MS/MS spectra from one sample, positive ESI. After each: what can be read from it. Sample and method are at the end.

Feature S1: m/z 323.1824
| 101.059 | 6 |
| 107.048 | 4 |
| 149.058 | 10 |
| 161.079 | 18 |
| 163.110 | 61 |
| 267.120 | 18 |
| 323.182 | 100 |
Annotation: Best ion formula, uncertain: C18H27O5+. tR 1168 s.
Candidates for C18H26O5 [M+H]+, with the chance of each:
CC(C)(C)c1cc(CCC(=O)OCC2(CO)COC2)ccc1O (in silico): 0.14
something else: 0.86

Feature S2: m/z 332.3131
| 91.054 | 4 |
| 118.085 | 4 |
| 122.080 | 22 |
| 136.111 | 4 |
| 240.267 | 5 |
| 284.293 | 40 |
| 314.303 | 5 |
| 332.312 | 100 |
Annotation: Best ion formula, uncertain: C19H42NO3+. tR 1169 s.

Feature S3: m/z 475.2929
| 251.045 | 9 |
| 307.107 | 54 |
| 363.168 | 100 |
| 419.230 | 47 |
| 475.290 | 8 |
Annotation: C28H44O4P+; most likely C28H43O4P as [M+H]+. No structure assigned. Class: Organic phosphoric acids and derivatives. tR 1171 s.
Candidates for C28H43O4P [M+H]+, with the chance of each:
bis(2,4-ditert-butylphenyl) hydrogen phosphate, CC(C)(C)c1ccc(OP(=O)(O)Oc2ccc(C(C)(C)C)cc2C(C)(C)C)c(C(C)(C)C)c1: 0.35
something else: 0.65

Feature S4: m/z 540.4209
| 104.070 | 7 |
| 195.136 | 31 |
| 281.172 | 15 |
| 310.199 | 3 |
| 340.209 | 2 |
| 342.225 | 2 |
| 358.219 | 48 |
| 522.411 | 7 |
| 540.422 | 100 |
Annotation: Best ion formula, uncertain: C31H58NO6+. tR 1171 s.

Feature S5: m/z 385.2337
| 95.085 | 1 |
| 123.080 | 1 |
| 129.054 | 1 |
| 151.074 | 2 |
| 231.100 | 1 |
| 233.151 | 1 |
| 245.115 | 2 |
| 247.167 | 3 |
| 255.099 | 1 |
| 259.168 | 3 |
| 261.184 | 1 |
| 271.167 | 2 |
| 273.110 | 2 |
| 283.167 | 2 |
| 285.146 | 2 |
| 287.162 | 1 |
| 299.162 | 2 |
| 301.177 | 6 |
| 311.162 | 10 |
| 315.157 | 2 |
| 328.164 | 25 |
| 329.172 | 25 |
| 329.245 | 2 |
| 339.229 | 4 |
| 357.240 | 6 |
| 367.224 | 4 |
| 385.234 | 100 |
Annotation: Composition C24H33O4+; not identified further. tR 1204 s.

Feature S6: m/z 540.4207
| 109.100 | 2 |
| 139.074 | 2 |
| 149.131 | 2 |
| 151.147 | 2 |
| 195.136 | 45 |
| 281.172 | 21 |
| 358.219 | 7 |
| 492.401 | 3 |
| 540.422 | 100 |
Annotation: Best ion formula, uncertain: C31H58NO6+. tR 1229 s.

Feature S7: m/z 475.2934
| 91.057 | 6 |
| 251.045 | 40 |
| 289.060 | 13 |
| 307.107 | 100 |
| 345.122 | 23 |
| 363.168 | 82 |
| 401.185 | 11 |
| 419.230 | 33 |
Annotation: C28H44O4P+; most likely C28H43O4P as [M+H]+. No structure assigned. tR 1229 s.
Candidates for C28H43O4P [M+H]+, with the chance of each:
bis(2,4-ditert-butylphenyl) hydrogen phosphate, CC(C)(C)c1ccc(OP(=O)(O)Oc2ccc(C(C)(C)C)cc2C(C)(C)C)c(C(C)(C)C)c1: 0.35
something else: 0.65

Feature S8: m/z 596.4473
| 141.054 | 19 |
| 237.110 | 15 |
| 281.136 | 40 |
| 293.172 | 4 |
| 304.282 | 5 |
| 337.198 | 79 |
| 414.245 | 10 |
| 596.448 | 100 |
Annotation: Ion C34H62NO7+; neutral C34H61NO7, RDBE 5; structure open. tR 1240 s.

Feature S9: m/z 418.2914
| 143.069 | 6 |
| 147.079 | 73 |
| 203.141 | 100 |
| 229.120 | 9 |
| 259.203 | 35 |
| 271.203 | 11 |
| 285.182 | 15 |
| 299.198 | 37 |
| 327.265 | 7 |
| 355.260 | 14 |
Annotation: Composition C25H40NO4+; not identified further. tR 1250 s.

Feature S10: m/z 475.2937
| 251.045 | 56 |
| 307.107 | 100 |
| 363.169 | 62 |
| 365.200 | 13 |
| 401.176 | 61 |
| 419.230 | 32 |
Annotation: C28H44O4P+; most likely C28H43O4P as [M+H]+. No structure assigned. Class: Organic phosphoric acids and derivatives. tR 1294 s.
Candidates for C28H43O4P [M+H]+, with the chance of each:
bis(2,4-ditert-butylphenyl) hydrogen phosphate, CC(C)(C)c1ccc(OP(=O)(O)Oc2ccc(C(C)(C)C)cc2C(C)(C)C)c(C(C)(C)C)c1: 0.34
something else: 0.66

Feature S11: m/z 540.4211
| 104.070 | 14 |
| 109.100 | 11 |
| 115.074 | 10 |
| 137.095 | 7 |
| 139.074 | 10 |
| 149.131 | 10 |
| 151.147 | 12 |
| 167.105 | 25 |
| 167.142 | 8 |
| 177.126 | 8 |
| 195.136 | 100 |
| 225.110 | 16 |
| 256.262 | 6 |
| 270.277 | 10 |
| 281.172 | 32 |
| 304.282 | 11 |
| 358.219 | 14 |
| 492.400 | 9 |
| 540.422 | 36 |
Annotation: Best ion formula, uncertain: C31H58NO6+. tR 1300 s.

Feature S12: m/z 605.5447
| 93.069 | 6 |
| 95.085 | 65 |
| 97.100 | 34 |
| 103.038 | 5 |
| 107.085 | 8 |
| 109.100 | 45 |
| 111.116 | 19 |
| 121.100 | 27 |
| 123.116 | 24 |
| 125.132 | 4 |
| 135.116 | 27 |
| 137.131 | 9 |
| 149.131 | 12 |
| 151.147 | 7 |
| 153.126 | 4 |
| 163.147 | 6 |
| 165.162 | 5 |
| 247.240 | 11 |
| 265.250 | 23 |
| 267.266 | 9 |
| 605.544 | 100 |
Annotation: C39H73O4+; most likely C39H74O5 as [M+H-H2O]+. No structure assigned. Class: Glycerolipids. tR 1304 s.

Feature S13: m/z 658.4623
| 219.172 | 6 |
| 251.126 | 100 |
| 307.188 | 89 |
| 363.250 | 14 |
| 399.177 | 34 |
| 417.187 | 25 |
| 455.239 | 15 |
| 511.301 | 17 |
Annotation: C39H64NO7+; most likely C39H60O7 as [M+NH4]+. No structure assigned. Class: Benzene and substituted derivatives. tR 1307 s.
Candidates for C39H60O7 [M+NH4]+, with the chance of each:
CC(CO)(COC(=O)CCc1cc(C(C)(C)C)c(O)c(C(C)(C)C)c1)COC(=O)CCc1cc(C(C)(C)C)c(O)c(C(C)(C)C)c1 (in silico): 0.16
something else: 0.84

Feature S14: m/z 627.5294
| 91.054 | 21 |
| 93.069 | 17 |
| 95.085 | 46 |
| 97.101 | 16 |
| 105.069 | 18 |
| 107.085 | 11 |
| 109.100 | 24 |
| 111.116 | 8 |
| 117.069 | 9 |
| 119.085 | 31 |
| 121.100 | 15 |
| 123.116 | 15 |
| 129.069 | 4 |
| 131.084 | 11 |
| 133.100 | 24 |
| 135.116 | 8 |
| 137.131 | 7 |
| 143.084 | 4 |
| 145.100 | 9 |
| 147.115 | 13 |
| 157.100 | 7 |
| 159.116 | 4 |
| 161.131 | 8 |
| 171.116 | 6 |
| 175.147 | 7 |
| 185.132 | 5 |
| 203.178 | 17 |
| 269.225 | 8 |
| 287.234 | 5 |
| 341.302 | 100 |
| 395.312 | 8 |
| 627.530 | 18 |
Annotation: C41H71O4+; most likely C41H72O5 as [M+H-H2O]+. No structure assigned. Class: Glycerolipids. tR 1319 s.

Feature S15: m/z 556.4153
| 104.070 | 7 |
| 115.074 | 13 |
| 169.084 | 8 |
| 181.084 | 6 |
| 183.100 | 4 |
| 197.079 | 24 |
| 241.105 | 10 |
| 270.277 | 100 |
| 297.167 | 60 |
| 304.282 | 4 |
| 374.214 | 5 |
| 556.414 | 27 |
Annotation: Ion C31H58NO7+; neutral C31H57NO7, RDBE 4; structure open. tR 1327 s.

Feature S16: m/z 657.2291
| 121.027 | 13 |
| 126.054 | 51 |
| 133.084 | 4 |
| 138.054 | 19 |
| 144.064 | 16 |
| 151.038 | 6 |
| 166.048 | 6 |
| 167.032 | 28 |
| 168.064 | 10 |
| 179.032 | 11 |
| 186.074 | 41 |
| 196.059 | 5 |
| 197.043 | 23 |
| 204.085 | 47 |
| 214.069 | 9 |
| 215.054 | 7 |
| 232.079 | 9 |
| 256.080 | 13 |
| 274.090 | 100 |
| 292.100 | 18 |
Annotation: C25H42N2O19, seen as [M+H-H2O]+. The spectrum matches 3'-SLN, CC(=O)NC1C(O)OC(CO)C(OC2OC(CO)C(O)C(OC3(C(=O)O)CC(O)C(NC(C)=O)C(C(O)C(O)CO)O3)C2O)C1O (MSI level 2). A positional isomer or stereoisomer could give the same spectrum. tR 1331 s.

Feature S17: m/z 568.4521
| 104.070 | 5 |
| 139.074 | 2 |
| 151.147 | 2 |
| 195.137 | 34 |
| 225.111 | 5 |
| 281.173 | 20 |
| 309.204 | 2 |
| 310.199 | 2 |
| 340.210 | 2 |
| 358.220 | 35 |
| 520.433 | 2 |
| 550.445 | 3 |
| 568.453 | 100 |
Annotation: Best ion formula, uncertain: C33H62NO6+. tR 1337 s.

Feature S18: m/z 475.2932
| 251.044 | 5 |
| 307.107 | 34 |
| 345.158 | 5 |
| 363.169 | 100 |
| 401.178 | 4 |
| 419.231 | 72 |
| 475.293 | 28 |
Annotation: C28H44O4P+; most likely C28H43O4P as [M+H]+. No structure assigned. Class: Organic phosphoric acids and derivatives. tR 1357 s.
Candidates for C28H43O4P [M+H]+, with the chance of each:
bis(2,4-ditert-butylphenyl) hydrogen phosphate, CC(C)(C)c1ccc(OP(=O)(O)Oc2ccc(C(C)(C)C)cc2C(C)(C)C)c(C(C)(C)C)c1: 0.35
something else: 0.65

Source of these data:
Source: Homo sapiens
Instrument: LTQ Orbitrap Velos
Preparation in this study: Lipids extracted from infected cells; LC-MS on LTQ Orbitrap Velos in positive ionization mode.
This injection: method: lipidomics, positive ionization, LTQ Orbitrap Velos; time: 72 h post-infection; treatment: icSARS-CoV delta ORF6 mutant infection; strain: 2B4; dose: MOI 5; material: cells
Title: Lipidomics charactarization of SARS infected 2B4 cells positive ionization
